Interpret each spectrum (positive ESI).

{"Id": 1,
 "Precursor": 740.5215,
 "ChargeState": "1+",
 "peaks": [[86.0964, 25, "C5H12N+"], [124.9999, 21], [184.0739, 100], [185.0763, 7]]}
Call: The ion is C41H75NO8P+. Likely class: Glycerophospholipids. Eluted at 357 s.

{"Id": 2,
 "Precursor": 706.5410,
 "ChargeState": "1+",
 "peaks": [[86.0964, 24, "C5H12N+"], [125.0003, 22], [184.0744, 100], [185.0784, 9]]}
Call: [M+H]+ of PC 30:0, C38H76NO8P (rule-based lipid annotation). Eluted at 360 s.

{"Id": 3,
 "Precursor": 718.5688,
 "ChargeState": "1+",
 "peaks": [[86.0964, 23, "C5H12N+"], [124.9998, 22], [184.0742, 100], [185.0776, 6], [575.5035, 6, "C37H67O4+"], [576.5063, 4]]}
Call: Ion C40H81NO7P+, likely [M+H]+ of C40H80NO7P; structure open. Likely class: Glycerophospholipids. Eluted at 363 s.

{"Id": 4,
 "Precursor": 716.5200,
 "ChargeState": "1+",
 "peaks": [[81.0696, 11, "C6H9+"], [83.0859, 8, "C6H11+"], [86.0962, 33, "C5H12N+"], [95.0849, 6, "C7H11+"], [97.1021, 5, "C7H13+"], [109.1016, 4, "C8H13+"], [124.9997, 20], [184.0741, 100], [575.5031, 22, "C37H67O4+"], [576.5111, 6, "C33H71NO4P+"]]}
Call: The ion is C39H75NO8P+. Likely class: Glycerophospholipids. Eluted at 369 s.

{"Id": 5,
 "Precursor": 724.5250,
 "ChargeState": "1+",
 "peaks": [[79.0541, 56, "C6H7+"], [81.0698, 29, "C6H9+"], [86.0977, 45, "C5H12N+"], [93.0703, 50, "C7H9+"], [95.0847, 24, "C7H11+"], [105.0697, 27, "C8H9+"], [119.0871, 24, "C9H11+"], [125.0008, 43], [184.0751, 100], [361.2804, 30]]}
Call: The ion is C41H75NO7P+. Likely class: Glycerophospholipids. Eluted at 370 s.

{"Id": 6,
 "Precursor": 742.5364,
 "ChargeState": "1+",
 "peaks": [[81.0700, 10, "C6H9+"], [86.0963, 25, "C5H12N+"], [95.0860, 7, "C7H11+"], [109.1010, 4, "C8H13+"], [125.0002, 15], [184.0737, 100], [185.0792, 4], [601.5174, 15, "C39H69O4+"], [602.5211, 9]]}
Call: The ion is C41H77NO8P+. Likely class: Glycerophospholipids. Eluted at 370 s.

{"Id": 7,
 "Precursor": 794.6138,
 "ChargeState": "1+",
 "peaks": [[86.0967, 23, "C5H12N+"], [125.0001, 16], [184.0746, 100], [185.0768, 6]]}
Call: Ion C46H85NO7P+, likely [M+H]+ of C46H84NO7P; structure open. Likely class: Glycerophospholipids. Eluted at 375 s.

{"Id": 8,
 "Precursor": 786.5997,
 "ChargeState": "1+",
 "peaks": [[86.0964, 19, "C5H12N+"], [125.0000, 16], [184.0741, 100], [185.0771, 6]]}
Call: [M+H]+ of PC 36:2, C44H84NO8P (rule-based lipid annotation). Sum composition; the individual chains are not resolved. Eluted at 379 s.

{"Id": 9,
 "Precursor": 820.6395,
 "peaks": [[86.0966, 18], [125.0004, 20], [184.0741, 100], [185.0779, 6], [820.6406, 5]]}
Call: No confident match or formula. Eluted at 381 s.

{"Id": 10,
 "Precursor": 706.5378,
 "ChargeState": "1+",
 "peaks": [[86.0964, 26, "C5H12N+"], [125.0002, 19], [184.0741, 100], [185.0769, 5]]}
Call: Lipid: PC 30:0 (C38H76NO8P, [M+H]+). Sum composition; the individual chains are not resolved. Eluted at 394 s.

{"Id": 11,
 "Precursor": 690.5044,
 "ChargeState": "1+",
 "peaks": [[81.0710, 10, "C6H9+"], [83.0861, 9, "C6H11+"], [86.0955, 45, "C5H12N+"], [95.0853, 11, "C7H11+"], [124.9982, 38], [143.0062, 9], [184.0744, 100], [280.2591, 8], [549.4887, 24, "C35H65O4+"], [550.4838, 11, "C34H64NO4+"]]}
Call: The ion is C37H73NO8P+. Likely class: Glycerophospholipids. Eluted at 397 s.

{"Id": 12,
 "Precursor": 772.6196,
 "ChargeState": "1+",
 "peaks": [[86.0965, 20, "C5H12N+"], [125.0001, 17], [184.0742, 100], [185.0772, 5]]}
Call: [M+H]+ of PC O-36:2, C44H86NO7P (rule-based lipid annotation). Only the total of carbons and double bonds is known. Eluted at 399 s.

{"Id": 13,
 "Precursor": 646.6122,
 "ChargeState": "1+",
 "peaks": [[81.0700, 9, "C6H9+"], [82.0660, 21, "C5H8N+"], [95.0855, 7, "C7H11+"], [96.0814, 9, "C6H10N+"], [250.2529, 9, "C17H32N+"], [262.2532, 100, "C18H32N+"], [263.2549, 21], [264.2695, 12, "C18H34N+"], [280.2632, 15, "C18H34NO+"], [628.6066, 13, "C42H78NO2+ loss of H2O"]]}
Call: Ion C42H80NO3+, likely [M+H]+ of C42H79NO3; structure open. Eluted at 414 s.

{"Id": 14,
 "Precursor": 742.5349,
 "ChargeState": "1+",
 "peaks": [[86.0963, 19, "C5H12N+"], [125.0001, 17], [184.0741, 100], [185.0782, 5]]}
Call: The ion is C41H77NO8P+. Likely class: Glycerophospholipids. Eluted at 418 s.

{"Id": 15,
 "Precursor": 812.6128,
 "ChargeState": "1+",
 "peaks": [[86.0966, 18, "C5H12N+"], [125.0001, 15], [184.0740, 100], [185.0779, 6], [264.2699, 9, "C18H34N+"]]}
Call: [M+H]+ of PC 38:3, C46H86NO8P (rule-based lipid annotation). Only the total of carbons and double bonds is known. Eluted at 420 s.

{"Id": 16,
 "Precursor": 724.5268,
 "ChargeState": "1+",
 "peaks": [[79.0539, 9, "C6H7+"], [81.0700, 9, "C6H9+"], [86.0963, 33, "C5H12N+"], [91.0554, 6, "C7H7+"], [93.0695, 6, "C7H9+"], [95.0857, 7, "C7H11+"], [125.0001, 33], [184.0737, 100], [185.0769, 9], [361.2741, 7, "C23H37O3+"]]}
Call: The ion is C41H75NO7P+. Likely class: Glycerophospholipids. Eluted at 422 s.

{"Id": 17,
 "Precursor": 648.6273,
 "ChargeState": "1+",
 "peaks": [[81.0699, 5, "C6H9+"], [82.0655, 9, "C5H8N+"], [95.0818, 6], [96.0814, 5, "C6H10N+"], [252.2688, 8, "C17H34N+"], [262.2530, 13, "C18H32N+"], [264.2704, 100, "C18H34N+"], [265.2712, 26], [282.2775, 10, "C18H36NO+"], [283.2801, 6]]}
Call: Head-group and chain ions give ceramide: Cer 18:1;O2/24:1, C42H81NO3, [M+H]+. Eluted at 433 s.

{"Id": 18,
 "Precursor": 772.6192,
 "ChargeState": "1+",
 "peaks": [[86.0965, 19, "C5H12N+"], [125.0003, 16], [184.0738, 100], [185.0765, 5]]}
Call: ether phosphatidylcholine; PC O-36:2; C44H86NO7P; [M+H]+. Eluted at 435 s.

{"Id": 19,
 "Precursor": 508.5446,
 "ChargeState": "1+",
 "peaks": [[83.0858, 2, "C6H11+"], [88.0761, 12, "C4H10NO+"], [102.0904, 4, "C5H12NO+"], [116.1075, 3, "C6H14NO+"], [256.2642, 20, "C16H34NO+"], [257.2661, 3], [284.2967, 11, "C18H38NO+"], [285.3015, 3], [506.5285, 7], [508.5454, 100, "C34H70NO+ (precursor)"]]}
Call: Ion C34H70NO+, likely [M+H]+ of C34H69NO; structure open. Likely class: Fatty Acyls. Eluted at 438 s.
Candidates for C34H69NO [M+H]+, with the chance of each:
- N-octadecylhexadecanamide, CCCCCCCCCCCCCCCCCCNC(=O)CCCCCCCCCCCCCCC 51%
- N-hexadecyloctadecanamide, CCCCCCCCCCCCCCCCCC(=O)NCCCCCCCCCCCCCCCC 10%
- something else 39%

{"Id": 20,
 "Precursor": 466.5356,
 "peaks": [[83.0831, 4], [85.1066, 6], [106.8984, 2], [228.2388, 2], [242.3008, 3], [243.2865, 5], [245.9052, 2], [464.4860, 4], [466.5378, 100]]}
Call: Unassigned. Eluted at 441 s.

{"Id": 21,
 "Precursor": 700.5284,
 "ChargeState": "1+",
 "peaks": [[79.0540, 14, "C6H7+"], [81.0691, 32, "C6H9+"], [86.0960, 25, "C5H12N+"], [95.0867, 19, "C7H11+"], [121.1039, 17], [123.1161, 19, "C9H15+"], [125.0011, 32], [184.0736, 100], [311.2613, 27], [337.2722, 48, "C21H37O3+"]]}
Call: Ion formula probably C39H75NO7P+. Likely class: Glycerophospholipids. Eluted at 458 s.

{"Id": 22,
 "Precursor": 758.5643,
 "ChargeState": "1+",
 "peaks": [[86.0964, 24, "C5H12N+"], [125.0005, 18], [184.0742, 100], [185.0775, 5]]}
Call: [M+H]+ of PC 34:2, C42H80NO8P. Eluted at 479 s.

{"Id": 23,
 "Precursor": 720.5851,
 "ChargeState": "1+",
 "peaks": [[81.0702, 7, "C6H9+"], [83.0847, 5, "C6H11+"], [86.0965, 26, "C5H12N+"], [125.0002, 18], [184.0735, 100], [185.0770, 6], [577.5207, 8, "C37H69O4+"], [578.5208, 6]]}
Call: The ion is C40H83NO7P+. Likely class: Glycerophospholipids. Eluted at 485 s.

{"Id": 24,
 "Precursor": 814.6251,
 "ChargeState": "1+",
 "peaks": [[86.0959, 18, "C5H12N+"], [125.0003, 14], [184.0739, 100], [185.0774, 6]]}
Call: Ion C46H89NO8P+, likely [M+H]+ of C46H88NO8P; structure open. Likely class: Glycerophospholipids. Eluted at 491 s.

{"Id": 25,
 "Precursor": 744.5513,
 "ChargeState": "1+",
 "peaks": [[81.0696, 9, "C6H9+"], [83.0853, 8, "C6H11+"], [86.0961, 33, "C5H12N+"], [93.0705, 7, "C7H9+"], [95.0854, 9, "C7H11+"], [125.0002, 23], [184.0739, 100], [185.0780, 5], [308.2963, 6, "C20H38NO+"], [603.5336, 14, "C39H71O4+"]]}
Call: The ion is C41H79NO8P+. Likely class: Glycerophospholipids. Eluted at 493 s.

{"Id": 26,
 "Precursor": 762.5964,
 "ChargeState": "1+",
 "peaks": [[86.0963, 26, "C5H12N+"], [125.0003, 18], [184.0741, 100], [185.0777, 6]]}
Call: [M+H]+ of PC 34:0, C42H84NO8P. Eluted at 504 s.

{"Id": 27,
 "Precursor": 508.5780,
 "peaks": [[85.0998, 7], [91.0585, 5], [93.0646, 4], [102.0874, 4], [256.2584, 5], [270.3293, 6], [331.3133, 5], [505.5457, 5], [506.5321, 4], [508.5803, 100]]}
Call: No annotation. Eluted at 509 s.

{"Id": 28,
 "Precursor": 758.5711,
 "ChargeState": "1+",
 "peaks": [[86.0963, 20, "C5H12N+"], [125.0000, 19], [184.0738, 100], [185.0764, 5]]}
Call: Fragments are those of a phosphatidylcholine. Mass fits PC 34:2, C42H80NO8P, as [M+H]+. Sum composition; the individual chains are not resolved. Eluted at 513 s.

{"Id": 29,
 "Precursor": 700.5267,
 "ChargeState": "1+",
 "peaks": [[79.0540, 13, "C6H7+"], [81.0700, 33, "C6H9+"], [83.0858, 26, "C6H11+"], [86.0967, 28, "C5H12N+"], [95.0862, 26, "C7H11+"], [124.9997, 37], [184.0737, 100], [311.2575, 17, "C19H35O3+"], [337.2741, 33, "C21H37O3+"], [339.2903, 13, "C21H39O3+"]]}
Call: The ion is C39H75NO7P+. Likely class: Glycerophospholipids. Eluted at 515 s.

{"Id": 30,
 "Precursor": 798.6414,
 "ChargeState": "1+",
 "peaks": [[86.0967, 22, "C5H12N+"], [125.0000, 20], [184.0743, 100], [185.0779, 6]]}
Call: ether phosphatidylcholine; PC O-38:3; C46H88NO7P; [M+H]+. Eluted at 525 s.

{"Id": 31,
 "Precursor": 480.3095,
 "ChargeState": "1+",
 "peaks": [[81.0698, 32, "C6H9+"], [83.0862, 14, "C6H11+"], [93.0692, 14, "C7H9+"], [95.0862, 24, "C7H11+"], [97.1025, 11, "C7H13+"], [109.1041, 10], [121.1016, 13, "C9H13+"], [337.2745, 11, "C21H37O3+"], [339.2927, 100, "C21H39O3+"], [340.2937, 24]]}
Call: lysophosphatidylethanolamine; LPE 18:1; C23H46NO7P; [M+H]+. Eluted at 529 s.

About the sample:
Source: Mus musculus
MS platform: maXis
Project: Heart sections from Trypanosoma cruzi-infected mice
Tags: Trypanosoma cruzi, Chagas disease, heart sections, cell culture, parasite, acute
